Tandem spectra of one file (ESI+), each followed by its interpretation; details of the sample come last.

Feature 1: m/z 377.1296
70.029 (145) = C3H4NO+
70.066 (49) = C4H8N+
72.081 (92) = C4H10N+
84.045 (279) = C4H6NO+
86.097 (225) = C5H12N+
87.056 (190) = C3H7N2O+
87.100 (49)
88.039 (84) = C3H6NO2+
102.055 (406) = C4H8NO2+
116.034 (51) = C4H6NO3+
129.102 (63) = C6H13N2O+
130.050 (174) = C5H8NO3+
132.102 (118) = C6H14NO2+
133.061 (999) = C4H9N2O3+
148.061 (70) = C5H10NO4+
154.051 (72) = C7H8NO3+
171.077 (59) = C7H11N2O3+
172.061 (64) = C7H10NO4+
182.045 (200) = C8H8NO4+
199.072 (141) = C8H11N2O4+
216.124 (82) = C10H18NO4+
217.083 (529) = C8H13N2O5+
227.067 (77) = C9H11N2O5+
244.093 (51) = C9H14N3O5+
245.077 (302) = C9H13N2O6+
293.151 (81)
341.172 (98)
377.135 (47) = C13H21N4O9+ (precursor)
Call: C13H21N4O9+; most likely C13H20N4O9 as [M+H]+. No structure assigned. Observed at 0.7 min.
Structure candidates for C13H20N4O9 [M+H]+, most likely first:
Asp-Glu-Asn, NC(=O)CC(NC(=O)C(CCC(=O)O)NC(=O)C(N)CC(=O)O)C(=O)O (0.46)
Glu-Asp-Asn, NC(=O)CC(NC(=O)C(CC(=O)O)NC(=O)C(N)CCC(=O)O)C(=O)O (0.03)
something else (0.51)

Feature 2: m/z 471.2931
70.066 (401) = C4H8N+
72.081 (21)
84.081 (104) = C5H10N+
86.060 (37)
86.097 (12)
101.071 (15)
101.107 (15)
110.071 (26)
115.087 (16)
127.087 (89) = C6H11N2O+
129.102 (256) = C6H13N2O+
130.050 (73) = C5H8NO3+
147.077 (347) = C5H11N2O3+
155.082 (38)
156.077 (28)
171.077 (11)
181.134 (10)
183.149 (18)
187.108 (24)
210.161 (13)
227.103 (75) = C10H15N2O4+
244.130 (999) = C10H18N3O4+
343.199 (24)
471.293 (62) = C21H39N6O6+ (precursor)
Call: The ion is C21H39N6O6+. Observed at 0.8 min.

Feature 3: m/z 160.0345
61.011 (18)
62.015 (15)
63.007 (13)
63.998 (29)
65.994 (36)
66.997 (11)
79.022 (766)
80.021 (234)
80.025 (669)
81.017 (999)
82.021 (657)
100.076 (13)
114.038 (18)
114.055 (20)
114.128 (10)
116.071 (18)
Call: Unknown. Observed at 0.8 min.

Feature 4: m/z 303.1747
60.056 (57)
70.065 (216) = C4H8N+
72.081 (330) = C4H10N+
84.045 (44) = C4H6NO+
84.081 (65) = C5H10N+
86.097 (682) = C5H12N+
87.056 (218) = C3H7N2O+
87.100 (51)
101.071 (95) = C4H9N2O+
110.071 (194)
112.087 (64)
116.071 (66) = C5H10NO2+
129.103 (382) = C6H13N2O+
130.050 (159) = C5H8NO3+
132.102 (73) = C6H14NO2+
133.061 (999) = C4H9N2O3+
137.046 (44)
143.118 (894) = C7H15N2O+
147.077 (282) = C5H11N2O3+
157.097 (71) = C7H13N2O2+
158.093 (108)
169.061 (40) = C7H9N2O3+
171.113 (137) = C8H15N2O2+
175.119 (244)
186.088 (48)
189.125 (41)
201.124 (81) = C9H17N2O3+
303.178 (362) = C14H27N2O3S+ (precursor)
Call: C14H27N2O3S+ fits the precursor and fragments; [M+H]+ of C14H26N2O3S. Structure not assigned. Observed at 0.7 min.

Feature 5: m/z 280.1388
69.034 (37)
70.066 (473) = C4H8N+
71.069 (53)
72.081 (324) = C4H10N+
84.081 (219) = C5H10N+
86.097 (269) = C5H12N+
97.029 (72) = C5H5O2+
102.091 (55) = C5H12NO+
104.107 (211) = C5H14NO+
116.071 (106) = C5H10NO2+
117.074 (41)
118.086 (220) = C5H12NO2+
120.081 (110) = C8H10N+
127.039 (65) = C6H7O3+
129.102 (136)
130.087 (156) = C6H12NO2+
136.076 (51) = C8H10NO+
137.080 (49)
143.058 (49)
166.087 (39)
196.097 (70) = C10H14NO3+ loss of CH8O4
198.113 (136) = C10H16NO3+ loss of CH6O4
216.124 (513) = C10H18NO4+ loss of CH2O2 + H2O
221.019 (251)
234.134 (114) = C10H20NO5+ loss of CH2O2
244.118 (526) = C11H18NO5+ loss of 2 H2O
262.129 (999) = C11H20NO6+ loss of H2O
280.138 (74) = C11H22NO7+ (precursor)
Call: C11H22NO7+; most likely C11H21NO7 as [M+H]+. No structure assigned. Observed at 0.7 min.
Structure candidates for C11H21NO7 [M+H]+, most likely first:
CC(C)C(NCC(=O)C(O)C(O)C(O)CO)C(=O)O (0.12)
N-(1-Deoxy-1-fructosyl)valine, CC(C)C(NCC1(O)OC(CO)C(O)C1O)C(=O)O (0.08)
N-(1-deoxy-fructopyranos-1-yl)-valine betaine, CC(C)C(NCC1(O)OCC(O)C(O)C1O)C(=O)O (0.06)
CC(C)C(NC(C=O)C(O)C(O)C(O)CO)C(=O)O (0.05)
something else (0.69)

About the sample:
Mass spectrometer: Q Exactive
Preparation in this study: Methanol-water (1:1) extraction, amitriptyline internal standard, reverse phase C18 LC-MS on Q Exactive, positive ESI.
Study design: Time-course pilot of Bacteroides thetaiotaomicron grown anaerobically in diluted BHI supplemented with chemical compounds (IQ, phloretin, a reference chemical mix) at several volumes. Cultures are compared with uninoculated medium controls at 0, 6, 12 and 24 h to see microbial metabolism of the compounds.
Medium: diluted BHI
Run type: medium control
Method: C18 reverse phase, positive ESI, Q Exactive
Extract: methanol-water (1:1)
Time: 24 h
Treatment: phloretin
Setting: anaerobic
Title: Bacteroides thetaiotaomicron
